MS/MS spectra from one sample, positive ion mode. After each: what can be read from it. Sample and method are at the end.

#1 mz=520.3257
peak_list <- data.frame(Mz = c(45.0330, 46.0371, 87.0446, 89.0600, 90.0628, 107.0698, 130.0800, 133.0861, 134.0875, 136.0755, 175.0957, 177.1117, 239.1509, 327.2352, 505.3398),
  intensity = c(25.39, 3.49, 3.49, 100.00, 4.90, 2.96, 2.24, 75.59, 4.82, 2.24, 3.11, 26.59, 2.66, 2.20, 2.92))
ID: undecaethylene glycol, OCCOCCOCCOCCOCCOCCOCCOCCOCCOCCOCCO; C22H46O12, [M+NH4]+. No standard was run. (p = 0.94). tR 5.7 min.
Candidates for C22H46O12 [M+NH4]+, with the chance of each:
undecaethylene glycol, OCCOCCOCCOCCOCCOCCOCCOCCOCCOCCOCCO 94%
other 6%
Annotated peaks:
m/z 177.1117 C8H17O4+ from *CCOCCOCCOCCO
m/z 133.0861 C6H13O3+ from *CCOCCOCCO
m/z 89.0600 C4H9O2+ from *CCOCCO
m/z 45.0330 C2H5O+

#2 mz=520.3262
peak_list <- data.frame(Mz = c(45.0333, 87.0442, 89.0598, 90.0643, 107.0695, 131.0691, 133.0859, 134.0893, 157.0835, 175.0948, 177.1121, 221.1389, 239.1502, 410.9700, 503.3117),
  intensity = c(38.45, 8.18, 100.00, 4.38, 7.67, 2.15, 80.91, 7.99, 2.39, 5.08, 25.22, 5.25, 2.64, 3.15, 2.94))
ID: undecaethylene glycol, OCCOCCOCCOCCOCCOCCOCCOCCOCCOCCOCCO; C22H46O12, [M+NH4]+. No standard was run. Class: Organooxygen compounds. (p = 0.94). tR 5.7 min.
Candidates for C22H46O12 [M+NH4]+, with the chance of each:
undecaethylene glycol, OCCOCCOCCOCCOCCOCCOCCOCCOCCOCCOCCO 94%
other 6%
Annotated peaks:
m/z 221.1389 C10H21O5+ from *CCOCCOCCOCCOCCO
m/z 177.1121 C8H17O4+ from *CCOCCOCCOCCO
m/z 133.0859 C6H13O3+ from *CCOCCOCCO
m/z 107.0695 C4H11O3+ from *OCCOCCO
m/z 89.0598 C4H9O2+ from *CCOCCO
m/z 87.0442 C4H7O2+
m/z 45.0333 C2H5O+

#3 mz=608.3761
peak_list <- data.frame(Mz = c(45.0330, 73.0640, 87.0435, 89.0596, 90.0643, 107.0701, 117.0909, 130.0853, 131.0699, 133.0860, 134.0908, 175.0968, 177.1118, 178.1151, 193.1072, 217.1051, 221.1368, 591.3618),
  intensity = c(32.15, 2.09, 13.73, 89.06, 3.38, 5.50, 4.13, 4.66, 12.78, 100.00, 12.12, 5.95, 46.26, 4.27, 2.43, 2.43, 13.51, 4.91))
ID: HO-PEG13-OH, OCCOCCOCCOCCOCCOCCOCCOCCOCCOCCOCCOCCOCCO; C26H54O14, [M+NH4]+. No standard was run. (p = 0.92). tR 5.9 min.
Candidates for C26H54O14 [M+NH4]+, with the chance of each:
HO-PEG13-OH, OCCOCCOCCOCCOCCOCCOCCOCCOCCOCCOCCOCCOCCO 92%
other 8%
Annotated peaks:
m/z 221.1368 C10H21O5+ from *CCOCCOCCOCCOCCO
m/z 177.1118 C8H17O4+ from *CCOCCOCCOCCO
m/z 175.0968 C8H15O4+
m/z 133.0860 C6H13O3+ from *CCOCCOCCO
m/z 131.0699 C6H11O3+
m/z 117.0909 C6H13O2+
m/z 107.0701 C4H11O3+ from *OCCOCCO
m/z 89.0596 C4H9O2+ from *CCOCCO
m/z 87.0435 C4H7O2+
m/z 45.0330 C2H5O+

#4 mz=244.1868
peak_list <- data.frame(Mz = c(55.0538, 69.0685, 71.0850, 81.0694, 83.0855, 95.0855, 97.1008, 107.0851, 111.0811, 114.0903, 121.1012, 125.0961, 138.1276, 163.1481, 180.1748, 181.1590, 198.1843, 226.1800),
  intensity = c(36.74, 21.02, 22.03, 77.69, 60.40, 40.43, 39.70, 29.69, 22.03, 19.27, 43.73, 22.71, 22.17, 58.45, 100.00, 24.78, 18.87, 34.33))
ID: Ion C13H26NO3+, likely [M+H]+ of C13H25NO3; structure open. (p = 0.98). tR 7.2 min.
Candidates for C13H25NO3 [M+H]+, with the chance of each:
13-amino-13-oxotridecanoic acid, NC(=O)CCCCCCCCCCCC(=O)O (in silico) 19%
other 81%
Annotated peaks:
m/z 226.1800 C13H24NO2+
m/z 198.1843 C12H24NO+
m/z 181.1590 C12H21O+
m/z 180.1748 C12H22N+
m/z 163.1481 C12H19+
m/z 138.1276 C9H16N+
m/z 125.0961 C8H13O+
m/z 114.0903 C6H12NO+
m/z 111.0811 C7H11O+
m/z 107.0851 C8H11+
m/z 97.1008 C7H13+
m/z 95.0855 C7H11+
m/z 83.0855 C6H11+
m/z 81.0694 C6H9+
m/z 71.0850 C5H11+
m/z 55.0538 C4H7+

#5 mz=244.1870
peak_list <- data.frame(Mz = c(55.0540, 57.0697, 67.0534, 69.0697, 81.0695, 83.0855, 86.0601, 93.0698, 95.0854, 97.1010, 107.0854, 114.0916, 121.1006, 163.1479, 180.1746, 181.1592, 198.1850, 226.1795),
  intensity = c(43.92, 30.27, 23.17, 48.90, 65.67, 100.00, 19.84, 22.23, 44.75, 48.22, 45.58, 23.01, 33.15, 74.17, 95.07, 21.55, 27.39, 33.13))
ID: Ion C13H26NO3+, likely [M+H]+ of C13H25NO3; structure open. (p = 0.99). tR 7.2 min.
Candidates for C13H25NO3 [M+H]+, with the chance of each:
13-amino-13-oxotridecanoic acid, NC(=O)CCCCCCCCCCCC(=O)O (in silico) 19%
other 81%
Annotated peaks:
m/z 226.1795 C13H24NO2+
m/z 198.1850 C12H24NO+
m/z 181.1592 C12H21O+
m/z 180.1746 C12H22N+
m/z 163.1479 C12H19+
m/z 114.0916 C6H12NO+
m/z 107.0854 C8H11+
m/z 97.1010 C7H13+
m/z 95.0854 C7H11+
m/z 93.0698 C7H9+
m/z 86.0601 C4H8NO+
m/z 83.0855 C6H11+
m/z 81.0695 C6H9+
m/z 69.0697 C5H9+
m/z 67.0534 C5H7+
m/z 57.0697 C4H9+
m/z 55.0540 C4H7+

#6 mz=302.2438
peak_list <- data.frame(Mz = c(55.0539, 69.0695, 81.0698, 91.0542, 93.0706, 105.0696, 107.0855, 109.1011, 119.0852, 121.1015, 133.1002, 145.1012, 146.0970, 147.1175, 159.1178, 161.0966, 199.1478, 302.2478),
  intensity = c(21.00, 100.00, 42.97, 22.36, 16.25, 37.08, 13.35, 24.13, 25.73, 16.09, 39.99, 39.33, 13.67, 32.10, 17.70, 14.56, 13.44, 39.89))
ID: The ion is C20H32NO+. (p = 0.99). tR 7.4 min.
Annotated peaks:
m/z 302.2478 C20H32NO+ precursor
m/z 199.1478 C15H19+
m/z 161.0966 C11H13O+
m/z 147.1175 C11H15+
m/z 146.0970 C10H12N+
m/z 145.1012 C11H13+
m/z 133.1002 C10H13+
m/z 119.0852 C9H11+
m/z 109.1011 C8H13+
m/z 107.0855 C8H11+
m/z 105.0696 C8H9+
m/z 93.0706 C7H9+
m/z 91.0542 C7H7+
m/z 81.0698 C6H9+
m/z 69.0695 C5H9+
m/z 55.0539 C4H7+

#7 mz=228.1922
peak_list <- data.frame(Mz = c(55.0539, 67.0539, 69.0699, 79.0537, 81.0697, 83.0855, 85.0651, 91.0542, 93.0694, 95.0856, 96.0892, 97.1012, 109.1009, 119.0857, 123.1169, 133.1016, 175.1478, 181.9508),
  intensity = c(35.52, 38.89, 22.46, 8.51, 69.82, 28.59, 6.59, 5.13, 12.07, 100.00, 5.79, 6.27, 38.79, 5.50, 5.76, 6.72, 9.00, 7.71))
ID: The ion is C13H26NO2+. (p = 1.00). tR 7.7 min.
Annotated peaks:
m/z 175.1478 C13H19+
m/z 133.1016 C10H13+
m/z 123.1169 C9H15+
m/z 119.0857 C9H11+
m/z 109.1009 C8H13+
m/z 97.1012 C7H13+
m/z 95.0856 C7H11+
m/z 93.0694 C7H9+
m/z 91.0542 C7H7+
m/z 85.0651 C5H9O+
m/z 83.0855 C6H11+
m/z 81.0697 C6H9+
m/z 79.0537 C6H7+
m/z 69.0699 C5H9+
m/z 67.0539 C5H7+
m/z 55.0539 C4H7+

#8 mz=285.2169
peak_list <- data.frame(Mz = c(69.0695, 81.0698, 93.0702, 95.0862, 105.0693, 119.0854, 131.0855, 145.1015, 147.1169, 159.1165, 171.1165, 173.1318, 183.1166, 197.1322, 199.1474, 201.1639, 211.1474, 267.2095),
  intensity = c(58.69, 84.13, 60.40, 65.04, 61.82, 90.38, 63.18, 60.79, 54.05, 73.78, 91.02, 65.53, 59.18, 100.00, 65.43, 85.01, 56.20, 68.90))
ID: The ion is C20H29O+. (p = 1.00). tR 8.5 min.
Annotated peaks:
m/z 267.2095 C20H27+
m/z 211.1474 C16H19+
m/z 201.1639 C15H21+
m/z 199.1474 C15H19+
m/z 197.1322 C15H17+
m/z 183.1166 C14H15+
m/z 173.1318 C13H17+
m/z 171.1165 C13H15+
m/z 159.1165 C12H15+
m/z 147.1169 C11H15+
m/z 145.1015 C11H13+
m/z 131.0855 C10H11+
m/z 119.0854 C9H11+
m/z 105.0693 C8H9+
m/z 95.0862 C7H11+
m/z 93.0702 C7H9+
m/z 81.0698 C6H9+
m/z 69.0695 C5H9+

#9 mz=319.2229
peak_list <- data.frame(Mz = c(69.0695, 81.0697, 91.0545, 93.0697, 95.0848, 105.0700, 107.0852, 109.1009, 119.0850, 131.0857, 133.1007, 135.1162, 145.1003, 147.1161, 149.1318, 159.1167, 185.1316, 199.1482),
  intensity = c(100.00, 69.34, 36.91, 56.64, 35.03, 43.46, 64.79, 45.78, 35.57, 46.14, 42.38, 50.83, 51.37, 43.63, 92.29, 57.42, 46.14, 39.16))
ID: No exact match. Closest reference: Androsterone, CC12CCC3C(CCC4CC(O)CCC43C)C1CCC2=O ([M+H-H2O]+ 273.2213), shifted by +46.0055 (+CH2O2). That gives C20H31O3+. The link is tentative. tR 8.9 min.
Annotated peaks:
m/z 199.1482 C15H19+
m/z 185.1316 C14H17+
m/z 159.1167 C12H15+
m/z 149.1318 C11H17+
m/z 147.1161 C11H15+
m/z 145.1003 C11H13+
m/z 135.1162 C10H15+
m/z 133.1007 C10H13+
m/z 131.0857 C10H11+
m/z 119.0850 C9H11+
m/z 109.1009 C8H13+
m/z 107.0852 C8H11+
m/z 105.0700 C8H9+
m/z 95.0848 C7H11+
m/z 93.0697 C7H9+
m/z 91.0545 C7H7+
m/z 81.0697 C6H9+
m/z 69.0695 C5H9+

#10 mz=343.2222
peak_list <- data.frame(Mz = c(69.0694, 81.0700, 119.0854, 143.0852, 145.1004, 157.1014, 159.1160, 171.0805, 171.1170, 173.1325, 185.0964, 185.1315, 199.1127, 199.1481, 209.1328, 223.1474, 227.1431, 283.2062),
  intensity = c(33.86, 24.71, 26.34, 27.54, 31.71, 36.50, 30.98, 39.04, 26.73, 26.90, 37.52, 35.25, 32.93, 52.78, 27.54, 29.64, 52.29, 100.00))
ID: The ion is C22H31O3+. (p = 1.00). tR 9.0 min.
Annotated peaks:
m/z 283.2062 C20H27O+
m/z 227.1431 C16H19O+
m/z 223.1474 C17H19+
m/z 209.1328 C16H17+
m/z 199.1481 C15H19+
m/z 199.1127 C14H15O+
m/z 185.1315 C14H17+
m/z 185.0964 C13H13O+
m/z 173.1325 C13H17+
m/z 171.1170 C13H15+
m/z 171.0805 C12H11O+
m/z 159.1160 C12H15+
m/z 157.1014 C12H13+
m/z 145.1004 C11H13+
m/z 143.0852 C11H11+
m/z 119.0854 C9H11+
m/z 81.0700 C6H9+
m/z 69.0694 C5H9+

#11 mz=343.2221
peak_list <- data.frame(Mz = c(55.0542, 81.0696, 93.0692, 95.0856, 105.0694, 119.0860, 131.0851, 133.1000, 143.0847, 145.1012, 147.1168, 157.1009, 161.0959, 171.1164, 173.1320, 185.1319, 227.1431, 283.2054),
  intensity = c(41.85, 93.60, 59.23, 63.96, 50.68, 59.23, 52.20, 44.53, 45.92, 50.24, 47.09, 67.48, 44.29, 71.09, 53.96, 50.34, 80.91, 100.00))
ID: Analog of 9-hydroxy-1,4a-dimethyl-7-propan-2-yl-2,3,4,9,10,10a-hexahydrophenanthrene-1-carboxylic acid (CC(C)c1ccc2c(c1)C(O)CC1C(C)(C(=O)O)CCCC21C); mass difference +26.0157, +C2H2. That gives C22H30O3 ([M+H]+). The link is tentative. tR 9.1 min.
Annotated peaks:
m/z 185.1319 C14H17+
m/z 173.1320 C13H17+
m/z 171.1164 C13H15+
m/z 161.0959 C11H13O+
m/z 157.1009 C12H13+
m/z 147.1168 C11H15+
m/z 145.1012 C11H13+
m/z 143.0847 C11H11+
m/z 131.0851 C10H11+
m/z 119.0860 C9H11+
m/z 105.0694 C8H9+
m/z 95.0856 C7H11+
m/z 93.0692 C7H9+
m/z 81.0696 C6H9+
m/z 55.0542 C4H7+

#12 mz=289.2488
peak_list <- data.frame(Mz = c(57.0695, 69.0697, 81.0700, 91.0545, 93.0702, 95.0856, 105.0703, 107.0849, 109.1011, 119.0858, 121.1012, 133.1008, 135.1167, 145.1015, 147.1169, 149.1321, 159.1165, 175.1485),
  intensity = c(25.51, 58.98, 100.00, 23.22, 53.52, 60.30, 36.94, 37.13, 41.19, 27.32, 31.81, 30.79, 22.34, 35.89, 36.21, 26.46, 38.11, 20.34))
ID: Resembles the [M+H]+ spectrum of Dihydrotestosterone (CC12CCC3C(CCC4CC(=O)CCC43C)C1CCC2O, m/z 291.2319); the precursor differs by +CH2 -O. Likely C20H32O, observed as [M+H]+. Treat the relationship as a lead only. tR 9.3 min.
Annotated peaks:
m/z 175.1485 C13H19+
m/z 159.1165 C12H15+
m/z 149.1321 C11H17+
m/z 147.1169 C11H15+
m/z 145.1015 C11H13+
m/z 135.1167 C10H15+
m/z 133.1008 C10H13+
m/z 119.0858 C9H11+
m/z 109.1011 C8H13+
m/z 107.0849 C8H11+
m/z 105.0703 C8H9+
m/z 95.0856 C7H11+
m/z 93.0702 C7H9+
m/z 91.0545 C7H7+
m/z 81.0700 C6H9+
m/z 69.0697 C5H9+

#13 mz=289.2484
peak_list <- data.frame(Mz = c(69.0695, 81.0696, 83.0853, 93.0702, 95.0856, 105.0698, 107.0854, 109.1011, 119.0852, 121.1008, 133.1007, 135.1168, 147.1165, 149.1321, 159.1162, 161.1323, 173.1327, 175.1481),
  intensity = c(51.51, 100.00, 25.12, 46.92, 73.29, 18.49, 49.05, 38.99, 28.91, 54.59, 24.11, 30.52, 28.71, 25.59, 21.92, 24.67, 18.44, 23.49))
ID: The ion is C20H33O+. (p = 1.00). tR 9.5 min.
Annotated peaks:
m/z 175.1481 C13H19+
m/z 173.1327 C13H17+
m/z 161.1323 C12H17+
m/z 159.1162 C12H15+
m/z 149.1321 C11H17+
m/z 147.1165 C11H15+
m/z 135.1168 C10H15+
m/z 133.1007 C10H13+
m/z 119.0852 C9H11+
m/z 109.1011 C8H13+
m/z 107.0854 C8H11+
m/z 105.0698 C8H9+
m/z 95.0856 C7H11+
m/z 93.0702 C7H9+
m/z 83.0853 C6H11+
m/z 81.0696 C6H9+
m/z 69.0695 C5H9+

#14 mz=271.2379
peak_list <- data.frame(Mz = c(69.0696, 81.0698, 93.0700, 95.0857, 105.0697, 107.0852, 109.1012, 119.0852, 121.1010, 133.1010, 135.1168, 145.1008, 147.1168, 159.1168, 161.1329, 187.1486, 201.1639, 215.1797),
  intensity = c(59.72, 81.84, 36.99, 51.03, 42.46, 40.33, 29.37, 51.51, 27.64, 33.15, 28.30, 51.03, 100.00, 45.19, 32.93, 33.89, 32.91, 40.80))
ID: The ion is C20H31+. (p = 1.00). tR 9.5 min.
Annotated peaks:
m/z 215.1797 C16H23+
m/z 201.1639 C15H21+
m/z 187.1486 C14H19+
m/z 161.1329 C12H17+
m/z 159.1168 C12H15+
m/z 147.1168 C11H15+
m/z 145.1008 C11H13+
m/z 135.1168 C10H15+
m/z 133.1010 C10H13+
m/z 119.0852 C9H11+
m/z 109.1012 C8H13+
m/z 107.0852 C8H11+
m/z 105.0697 C8H9+
m/z 95.0857 C7H11+
m/z 93.0700 C7H9+
m/z 81.0698 C6H9+
m/z 69.0696 C5H9+

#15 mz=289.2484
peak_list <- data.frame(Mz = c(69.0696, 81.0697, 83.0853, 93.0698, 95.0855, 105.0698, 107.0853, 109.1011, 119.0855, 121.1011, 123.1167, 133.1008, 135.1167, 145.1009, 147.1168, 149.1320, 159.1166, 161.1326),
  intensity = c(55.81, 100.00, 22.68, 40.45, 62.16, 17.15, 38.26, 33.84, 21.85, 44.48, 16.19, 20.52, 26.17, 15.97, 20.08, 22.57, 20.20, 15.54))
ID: The ion is C20H33O+. (p = 1.00). tR 9.6 min.
Annotated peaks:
m/z 161.1326 C12H17+
m/z 159.1166 C12H15+
m/z 149.1320 C11H17+
m/z 147.1168 C11H15+
m/z 145.1009 C11H13+
m/z 135.1167 C10H15+
m/z 133.1008 C10H13+
m/z 123.1167 C9H15+
m/z 119.0855 C9H11+
m/z 109.1011 C8H13+
m/z 107.0853 C8H11+
m/z 105.0698 C8H9+
m/z 95.0855 C7H11+
m/z 93.0698 C7H9+
m/z 83.0853 C6H11+
m/z 81.0697 C6H9+
m/z 69.0696 C5H9+

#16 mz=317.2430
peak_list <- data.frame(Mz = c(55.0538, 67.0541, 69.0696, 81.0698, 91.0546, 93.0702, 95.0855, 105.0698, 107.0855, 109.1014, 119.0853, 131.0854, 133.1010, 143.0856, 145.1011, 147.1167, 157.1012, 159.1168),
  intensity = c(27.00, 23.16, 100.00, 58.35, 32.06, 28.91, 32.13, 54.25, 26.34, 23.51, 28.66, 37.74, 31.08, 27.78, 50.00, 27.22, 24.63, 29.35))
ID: The ion is C21H33O2+. (p = 1.00). tR 9.8 min.
Annotated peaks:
m/z 159.1168 C12H15+
m/z 157.1012 C12H13+
m/z 147.1167 C11H15+
m/z 145.1011 C11H13+
m/z 143.0856 C11H11+
m/z 133.1010 C10H13+
m/z 131.0854 C10H11+
m/z 119.0853 C9H11+
m/z 109.1014 C8H13+
m/z 107.0855 C8H11+
m/z 105.0698 C8H9+
m/z 95.0855 C7H11+
m/z 93.0702 C7H9+
m/z 91.0546 C7H7+
m/z 81.0698 C6H9+
m/z 69.0696 C5H9+
m/z 67.0541 C5H7+
m/z 55.0538 C4H7+

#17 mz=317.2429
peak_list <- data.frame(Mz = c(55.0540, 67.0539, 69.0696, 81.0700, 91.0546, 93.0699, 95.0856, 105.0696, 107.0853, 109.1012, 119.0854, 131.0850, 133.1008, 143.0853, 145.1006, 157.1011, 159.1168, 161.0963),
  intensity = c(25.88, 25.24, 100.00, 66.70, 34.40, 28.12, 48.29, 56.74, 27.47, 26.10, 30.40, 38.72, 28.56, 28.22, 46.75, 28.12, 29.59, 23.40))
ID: The ion is C21H33O2+. (p = 1.00). tR 9.9 min.
Annotated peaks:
m/z 161.0963 C11H13O+
m/z 159.1168 C12H15+
m/z 157.1011 C12H13+
m/z 145.1006 C11H13+
m/z 143.0853 C11H11+
m/z 133.1008 C10H13+
m/z 131.0850 C10H11+
m/z 119.0854 C9H11+
m/z 109.1012 C8H13+
m/z 107.0853 C8H11+
m/z 105.0696 C8H9+
m/z 95.0856 C7H11+
m/z 93.0699 C7H9+
m/z 91.0546 C7H7+
m/z 81.0700 C6H9+
m/z 69.0696 C5H9+
m/z 67.0539 C5H7+
m/z 55.0540 C4H7+

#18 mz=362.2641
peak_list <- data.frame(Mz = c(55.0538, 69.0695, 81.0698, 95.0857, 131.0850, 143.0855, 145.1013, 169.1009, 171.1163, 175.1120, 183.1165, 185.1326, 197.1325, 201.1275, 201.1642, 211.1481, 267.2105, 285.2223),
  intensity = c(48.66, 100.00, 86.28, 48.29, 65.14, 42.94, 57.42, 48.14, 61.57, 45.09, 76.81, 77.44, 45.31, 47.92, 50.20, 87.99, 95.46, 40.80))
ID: Best ion formula, uncertain: C22H36NO3+. (p = 0.54). tR 10.3 min.
Annotated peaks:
m/z 285.2223 C20H29O+
m/z 267.2105 C20H27+
m/z 201.1642 C15H21+
m/z 201.1275 C14H17O+
m/z 197.1325 C15H17+
m/z 185.1326 C14H17+
m/z 183.1165 C14H15+
m/z 175.1120 C12H15O+
m/z 171.1163 C13H15+
m/z 169.1009 C13H13+
m/z 145.1013 C11H13+
m/z 143.0855 C11H11+
m/z 131.0850 C10H11+
m/z 95.0857 C7H11+
m/z 81.0698 C6H9+
m/z 69.0695 C5H9+
m/z 55.0538 C4H7+

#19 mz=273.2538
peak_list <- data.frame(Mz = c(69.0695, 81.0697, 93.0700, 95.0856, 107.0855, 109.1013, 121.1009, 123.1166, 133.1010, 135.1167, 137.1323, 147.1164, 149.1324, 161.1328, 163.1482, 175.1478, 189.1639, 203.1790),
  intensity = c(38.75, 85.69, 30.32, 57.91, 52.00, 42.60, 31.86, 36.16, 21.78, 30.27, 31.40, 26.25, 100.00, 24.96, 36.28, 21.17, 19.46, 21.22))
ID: The ion is C20H33+. (p = 1.00). tR 10.4 min.
Annotated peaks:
m/z 203.1790 C15H23+
m/z 189.1639 C14H21+
m/z 175.1478 C13H19+
m/z 163.1482 C12H19+
m/z 161.1328 C12H17+
m/z 149.1324 C11H17+
m/z 147.1164 C11H15+
m/z 137.1323 C10H17+
m/z 135.1167 C10H15+
m/z 133.1010 C10H13+
m/z 123.1166 C9H15+
m/z 109.1013 C8H13+
m/z 107.0855 C8H11+
m/z 95.0856 C7H11+
m/z 93.0700 C7H9+
m/z 81.0697 C6H9+
m/z 69.0695 C5H9+

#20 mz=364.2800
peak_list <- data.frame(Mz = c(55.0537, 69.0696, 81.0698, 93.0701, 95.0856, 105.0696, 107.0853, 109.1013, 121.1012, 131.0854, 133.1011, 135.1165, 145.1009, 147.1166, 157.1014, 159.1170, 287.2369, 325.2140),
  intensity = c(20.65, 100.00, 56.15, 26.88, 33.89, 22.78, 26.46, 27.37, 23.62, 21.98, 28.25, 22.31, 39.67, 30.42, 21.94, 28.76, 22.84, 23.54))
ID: Ion C22H38NO3+, likely [M+NH4]+ of C22H34O3; structure open. (p = 0.97). tR 10.4 min.
Annotated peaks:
m/z 287.2369 C20H31O+
m/z 159.1170 C12H15+
m/z 157.1014 C12H13+
m/z 147.1166 C11H15+
m/z 145.1009 C11H13+
m/z 135.1165 C10H15+
m/z 133.1011 C10H13+
m/z 131.0854 C10H11+
m/z 109.1013 C8H13+
m/z 107.0853 C8H11+
m/z 105.0696 C8H9+
m/z 95.0856 C7H11+
m/z 93.0701 C7H9+
m/z 81.0698 C6H9+
m/z 69.0696 C5H9+
m/z 55.0537 C4H7+

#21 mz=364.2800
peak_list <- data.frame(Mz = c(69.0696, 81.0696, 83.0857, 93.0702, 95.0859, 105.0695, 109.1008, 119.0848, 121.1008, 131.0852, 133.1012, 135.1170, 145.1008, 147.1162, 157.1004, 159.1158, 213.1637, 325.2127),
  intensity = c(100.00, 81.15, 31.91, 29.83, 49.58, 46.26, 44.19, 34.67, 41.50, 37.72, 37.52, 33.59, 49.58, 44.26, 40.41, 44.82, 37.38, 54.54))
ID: Ion C22H38NO3+, likely [M+NH4]+ of C22H34O3; structure open. (p = 0.97). tR 10.5 min.
Annotated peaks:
m/z 159.1158 C12H15+
m/z 157.1004 C12H13+
m/z 147.1162 C11H15+
m/z 145.1008 C11H13+
m/z 135.1170 C10H15+
m/z 133.1012 C10H13+
m/z 131.0852 C10H11+
m/z 119.0848 C9H11+
m/z 109.1008 C8H13+
m/z 105.0695 C8H9+
m/z 95.0859 C7H11+
m/z 93.0702 C7H9+
m/z 83.0857 C6H11+
m/z 81.0696 C6H9+
m/z 69.0696 C5H9+

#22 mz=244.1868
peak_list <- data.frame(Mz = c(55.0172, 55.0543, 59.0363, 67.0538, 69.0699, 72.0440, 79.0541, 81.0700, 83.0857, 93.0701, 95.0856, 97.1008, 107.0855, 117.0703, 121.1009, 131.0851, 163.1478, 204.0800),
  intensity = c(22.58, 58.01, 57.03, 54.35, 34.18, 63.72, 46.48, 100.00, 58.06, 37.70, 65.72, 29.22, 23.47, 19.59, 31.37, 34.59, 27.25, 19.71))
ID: Ion C13H26NO3+, likely [M+H]+ of C13H25NO3; structure open. (p = 0.97). tR 10.6 min.
Candidates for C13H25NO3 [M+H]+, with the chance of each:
13-amino-13-oxotridecanoic acid, NC(=O)CCCCCCCCCCCC(=O)O (in silico) 17%
other 83%
Annotated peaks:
m/z 163.1478 C12H19+
m/z 131.0851 C10H11+
m/z 117.0703 C9H9+
m/z 107.0855 C8H11+
m/z 97.1008 C7H13+
m/z 95.0856 C7H11+
m/z 93.0701 C7H9+
m/z 83.0857 C6H11+
m/z 81.0700 C6H9+
m/z 79.0541 C6H7+
m/z 72.0440 C3H6NO+
m/z 69.0699 C5H9+
m/z 67.0538 C5H7+
m/z 55.0543 C4H7+
m/z 55.0172 C3H3O+

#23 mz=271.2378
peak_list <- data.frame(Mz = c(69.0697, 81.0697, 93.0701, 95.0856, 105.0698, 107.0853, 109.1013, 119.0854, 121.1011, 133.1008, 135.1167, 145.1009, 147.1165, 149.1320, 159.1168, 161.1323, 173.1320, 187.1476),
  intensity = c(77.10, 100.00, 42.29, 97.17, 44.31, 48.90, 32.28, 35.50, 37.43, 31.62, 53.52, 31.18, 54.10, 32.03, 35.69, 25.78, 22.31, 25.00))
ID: The ion is C20H31+. (p = 1.00). tR 10.6 min.
Annotated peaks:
m/z 187.1476 C14H19+
m/z 173.1320 C13H17+
m/z 161.1323 C12H17+
m/z 159.1168 C12H15+
m/z 149.1320 C11H17+
m/z 147.1165 C11H15+
m/z 145.1009 C11H13+
m/z 135.1167 C10H15+
m/z 133.1008 C10H13+
m/z 119.0854 C9H11+
m/z 109.1013 C8H13+
m/z 107.0853 C8H11+
m/z 105.0698 C8H9+
m/z 95.0856 C7H11+
m/z 93.0701 C7H9+
m/z 81.0697 C6H9+
m/z 69.0697 C5H9+

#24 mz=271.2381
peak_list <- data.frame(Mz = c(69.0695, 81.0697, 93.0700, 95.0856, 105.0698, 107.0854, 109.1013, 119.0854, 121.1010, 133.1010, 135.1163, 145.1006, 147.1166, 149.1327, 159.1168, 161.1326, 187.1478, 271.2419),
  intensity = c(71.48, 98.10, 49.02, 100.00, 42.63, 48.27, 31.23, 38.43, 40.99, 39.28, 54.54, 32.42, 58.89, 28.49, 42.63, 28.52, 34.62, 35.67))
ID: The ion is C20H31+. (p = 1.00). tR 10.7 min.
Annotated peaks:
m/z 271.2419 C20H31+ precursor
m/z 187.1478 C14H19+
m/z 161.1326 C12H17+
m/z 159.1168 C12H15+
m/z 149.1327 C11H17+
m/z 147.1166 C11H15+
m/z 145.1006 C11H13+
m/z 135.1163 C10H15+
m/z 133.1010 C10H13+
m/z 119.0854 C9H11+
m/z 109.1013 C8H13+
m/z 107.0854 C8H11+
m/z 105.0698 C8H9+
m/z 95.0856 C7H11+
m/z 93.0700 C7H9+
m/z 81.0697 C6H9+
m/z 69.0695 C5H9+

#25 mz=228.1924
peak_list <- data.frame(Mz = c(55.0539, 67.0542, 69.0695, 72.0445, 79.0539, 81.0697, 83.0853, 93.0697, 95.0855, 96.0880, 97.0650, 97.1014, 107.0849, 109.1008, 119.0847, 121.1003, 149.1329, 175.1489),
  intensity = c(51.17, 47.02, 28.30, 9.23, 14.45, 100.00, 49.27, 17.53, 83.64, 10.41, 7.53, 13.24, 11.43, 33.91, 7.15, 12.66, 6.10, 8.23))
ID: The ion is C13H26NO2+. (p = 1.00). tR 10.7 min.
Annotated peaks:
m/z 175.1489 C13H19+
m/z 149.1329 C11H17+
m/z 119.0847 C9H11+
m/z 109.1008 C8H13+
m/z 107.0849 C8H11+
m/z 97.1014 C7H13+
m/z 97.0650 C6H9O+
m/z 95.0855 C7H11+
m/z 93.0697 C7H9+
m/z 83.0853 C6H11+
m/z 81.0697 C6H9+
m/z 79.0539 C6H7+
m/z 72.0445 C3H6NO+
m/z 69.0695 C5H9+
m/z 67.0542 C5H7+
m/z 55.0539 C4H7+

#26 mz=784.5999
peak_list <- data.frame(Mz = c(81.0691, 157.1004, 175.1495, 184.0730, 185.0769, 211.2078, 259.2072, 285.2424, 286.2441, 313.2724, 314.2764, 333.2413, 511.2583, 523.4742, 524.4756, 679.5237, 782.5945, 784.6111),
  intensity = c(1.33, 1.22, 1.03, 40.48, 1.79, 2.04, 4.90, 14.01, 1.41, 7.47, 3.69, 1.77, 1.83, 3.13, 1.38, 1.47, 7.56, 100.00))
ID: Unassigned. tR 10.8 min.

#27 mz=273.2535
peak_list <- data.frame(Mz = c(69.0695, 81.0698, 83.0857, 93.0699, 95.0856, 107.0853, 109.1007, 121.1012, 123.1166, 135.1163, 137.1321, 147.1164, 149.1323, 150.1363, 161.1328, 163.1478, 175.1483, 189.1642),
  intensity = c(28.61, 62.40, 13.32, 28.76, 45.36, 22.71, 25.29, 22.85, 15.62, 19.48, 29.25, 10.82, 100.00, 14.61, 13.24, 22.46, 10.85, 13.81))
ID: The ion is C20H33+. (p = 1.00). tR 11.0 min.
Annotated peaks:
m/z 189.1642 C14H21+
m/z 175.1483 C13H19+
m/z 163.1478 C12H19+
m/z 161.1328 C12H17+
m/z 149.1323 C11H17+
m/z 147.1164 C11H15+
m/z 137.1321 C10H17+
m/z 135.1163 C10H15+
m/z 123.1166 C9H15+
m/z 109.1007 C8H13+
m/z 107.0853 C8H11+
m/z 95.0856 C7H11+
m/z 93.0699 C7H9+
m/z 83.0857 C6H11+
m/z 81.0698 C6H9+
m/z 69.0695 C5H9+

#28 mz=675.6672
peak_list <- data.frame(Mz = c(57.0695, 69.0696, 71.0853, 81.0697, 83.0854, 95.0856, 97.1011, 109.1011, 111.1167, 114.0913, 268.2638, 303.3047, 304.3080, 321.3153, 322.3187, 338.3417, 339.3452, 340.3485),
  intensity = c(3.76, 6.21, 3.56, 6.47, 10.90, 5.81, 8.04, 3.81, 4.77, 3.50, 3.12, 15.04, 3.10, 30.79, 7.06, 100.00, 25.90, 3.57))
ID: The ion is C44H87N2O2+. (p = 0.99). tR 11.1 min.
Annotated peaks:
m/z 338.3417 C22H44NO+
m/z 321.3153 C22H41O+
m/z 303.3047 C22H39+
m/z 111.1167 C8H15+
m/z 97.1011 C7H13+
m/z 95.0856 C7H11+
m/z 83.0854 C6H11+
m/z 81.0697 C6H9+
m/z 69.0696 C5H9+

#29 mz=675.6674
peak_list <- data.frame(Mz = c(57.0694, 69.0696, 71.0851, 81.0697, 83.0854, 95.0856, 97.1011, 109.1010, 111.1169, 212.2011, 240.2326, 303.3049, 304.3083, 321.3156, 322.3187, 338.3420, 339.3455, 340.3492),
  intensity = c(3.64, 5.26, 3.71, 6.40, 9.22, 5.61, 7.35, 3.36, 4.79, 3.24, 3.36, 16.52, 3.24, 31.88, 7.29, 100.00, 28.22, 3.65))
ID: The ion is C44H87N2O2+. (p = 0.99). tR 11.1 min.
Annotated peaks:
m/z 338.3420 C22H44NO+
m/z 321.3156 C22H41O+
m/z 303.3049 C22H39+
m/z 111.1169 C8H15+
m/z 97.1011 C7H13+
m/z 95.0856 C7H11+
m/z 83.0854 C6H11+
m/z 81.0697 C6H9+
m/z 69.0696 C5H9+

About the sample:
Organism or sample type: Taonia atomaria
Mass spectrometer: LCMS q-Tof
Preparation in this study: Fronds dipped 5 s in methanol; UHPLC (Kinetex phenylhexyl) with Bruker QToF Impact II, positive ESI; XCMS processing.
This injection: extract: methanol, 5 s dip; material: algal surface extract
Dataset: Taonia atomaria surface metabolome 2017 monitoring
